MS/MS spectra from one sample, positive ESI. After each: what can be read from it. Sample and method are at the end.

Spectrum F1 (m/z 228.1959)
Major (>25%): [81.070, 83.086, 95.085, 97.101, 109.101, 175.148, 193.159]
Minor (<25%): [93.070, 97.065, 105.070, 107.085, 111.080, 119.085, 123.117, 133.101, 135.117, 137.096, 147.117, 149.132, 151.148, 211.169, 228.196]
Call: Composition C13H26NO2+; not identified further. Class: Fatty Acyls. (p = 1.00). Observed at 498 s.
Fragment ions: 81.070 = C6H9+ (loss of C7H17NO2); 83.086 = C6H11+ (loss of C7H15NO2); 93.070 = C7H9+ (loss of C6H17NO2); 95.085 = C7H11+ (loss of C6H15NO2); 97.065 = C6H9O+ (loss of C7H17NO); 97.101 = C7H13+ (loss of C6H13NO2); 105.070 = C8H9+ (loss of C5H17NO2); 107.085 = C8H11+ (loss of C5H15NO2); 109.101 = C8H13+ (loss of C5H13NO2); 111.080 = C7H11O+ (loss of C6H15NO); 119.085 = C9H11+ (loss of C4H15NO2); 123.117 = C9H15+ (loss of C4H11NO2); 133.101 = C10H13+ (loss of C3H13NO2); 135.117 = C10H15+ (loss of C3H11NO2); 147.117 = C11H15+ (loss of C2H11NO2); 149.132 = C11H17+ (loss of C2H9NO2); 151.148 = C11H19+ (loss of C2H7NO2); 175.148 = C13H19+ (loss of 2 H2O + NH3); 193.159 = C13H21O+ (loss of H2O + NH3); 211.169 = C13H23O2+ (loss of NH3); 228.196 = C13H26NO2+ (precursor)

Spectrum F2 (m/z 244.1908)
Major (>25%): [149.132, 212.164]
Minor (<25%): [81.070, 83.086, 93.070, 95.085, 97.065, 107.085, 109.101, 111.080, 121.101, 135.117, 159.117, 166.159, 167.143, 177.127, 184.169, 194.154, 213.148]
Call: Likely formula C13H25NO3 ([M+H]+, ion C13H26NO3+). Class: Fatty Acyls. (p = 1.00). Observed at 499 s.
Fragment ions: 81.070 = C6H9+ (loss of C7H17NO3); 83.086 = C6H11+ (loss of C7H15NO3); 93.070 = C7H9+ (loss of C6H17NO3); 107.085 = C8H11+ (loss of C5H15NO3); 149.132 = C11H17+ (loss of C2H9NO3); 159.117 = C12H15+ (loss of CH11NO3); 166.159 = C11H20N+ (loss of C2H6O3); 167.143 = C11H19O+ (loss of C2H7NO2); 177.127 = C12H17O+ (loss of CH9NO2); 184.169 = C11H22NO+ (loss of C2H4O2); 194.154 = C12H20NO+ (loss of CH6O2); 212.164 = C12H22NO2+ (loss of CH4O)

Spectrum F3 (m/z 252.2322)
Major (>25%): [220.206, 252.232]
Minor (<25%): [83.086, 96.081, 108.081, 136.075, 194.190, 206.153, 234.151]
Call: Composition C16H30NO+; not identified further. (p = 0.99). Observed at 500 s.
Fragment ions: 83.086 = C6H11+ (loss of C10H19NO); 96.081 = C6H10N+ (loss of C10H20O); 194.190 = C13H24N+ (loss of C3H6O); 220.206 = C15H26N+ (loss of CH4O); 252.232 = C16H30NO+ (precursor)

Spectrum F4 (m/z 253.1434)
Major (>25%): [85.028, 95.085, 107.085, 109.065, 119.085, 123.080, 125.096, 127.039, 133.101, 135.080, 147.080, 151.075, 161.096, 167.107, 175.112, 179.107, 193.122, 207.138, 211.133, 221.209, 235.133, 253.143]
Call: Composition C14H21O4+; not identified further. (p = 0.99). Observed at 500 s.
Fragment ions: 85.028 = C4H5O2+ (loss of C10H16O2); 95.085 = C7H11+ (loss of C7H10O4); 107.085 = C8H11+ (loss of C6H10O4); 109.065 = C7H9O+ (loss of C7H12O3); 119.085 = C9H11+ (loss of C5H10O4); 123.080 = C8H11O+ (loss of C6H10O3); 125.096 = C8H13O+ (loss of C6H8O3); 127.039 = C6H7O3+ (loss of C8H14O); 133.101 = C10H13+ (loss of C4H8O4); 135.080 = C9H11O+ (loss of C5H10O3); 147.080 = C10H11O+ (loss of C4H10O3); 151.075 = C9H11O2+ (loss of C5H10O2); 161.096 = C11H13O+ (loss of C3H8O3); 167.107 = C10H15O2+ (loss of C4H6O2); 175.112 = C12H15O+ (loss of C2H6O3); 179.107 = C11H15O2+ (loss of C3H6O2); 193.122 = C12H17O2+ (loss of C2H4O2); 207.138 = C13H19O2+ (loss of CH2O2); 211.133 = C12H19O3+ (loss of C2H2O); 235.133 = C14H19O3+ (loss of H2O); 253.143 = C14H21O4+ (precursor)

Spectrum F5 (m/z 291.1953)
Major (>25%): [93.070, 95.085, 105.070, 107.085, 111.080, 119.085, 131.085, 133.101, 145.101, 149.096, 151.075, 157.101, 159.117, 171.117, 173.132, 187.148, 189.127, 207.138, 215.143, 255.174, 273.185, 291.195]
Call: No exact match. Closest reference: 3,8,12,16-tetramethyl-7,18-dioxatricyclo[13.3.0.06,8]octadeca-2,11,15-trien-17-one, CC1=CCCC2(C)OC2CCC(C)=CC2OC(=O)C(C)=C2CC1 ([M+H]+ 317.2111), shifted by -26.0157 (-C2H2). Formula C18H26O3, [M+H]+. Treat the relationship as a lead only. Observed at 500 s.
Fragment ions: 93.070 = C7H9+ (loss of C11H18O3); 95.085 = C7H11+ (loss of C11H16O3); 105.070 = C8H9+ (loss of C10H18O3); 107.085 = C8H11+ (loss of C10H16O3); 119.085 = C9H11+ (loss of C9H16O3); 131.085 = C10H11+ (loss of C8H16O3); 133.101 = C10H13+ (loss of C8H14O3); 145.101 = C11H13+ (loss of C7H14O3); 149.096 = C10H13O+ (loss of C8H14O2); 151.075 = C9H11O2+ (loss of C9H16O); 157.101 = C12H13+ (loss of C6H14O3); 159.117 = C12H15+ (loss of C6H12O3); 171.117 = C13H15+ (loss of C5H12O3); 173.132 = C13H17+ (loss of C5H10O3); 187.148 = C14H19+ (loss of C4H8O3); 189.127 = C13H17O+ (loss of C5H10O2); 215.143 = C15H19O+ (loss of C3H8O2); 255.174 = C18H23O+ (loss of 2 H2O); 273.185 = C18H25O2+ (loss of H2O); 291.195 = C18H27O3+ (precursor)

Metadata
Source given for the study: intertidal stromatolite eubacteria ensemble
Mass spectrometer: Q Exactive
Run details: extract: methanol (100%); setting: stromatolite barrage pool; material: pool water (dissolved organic matter); method: C18 reverse phase, positive ESI, Q Exactive; site: S10
Title: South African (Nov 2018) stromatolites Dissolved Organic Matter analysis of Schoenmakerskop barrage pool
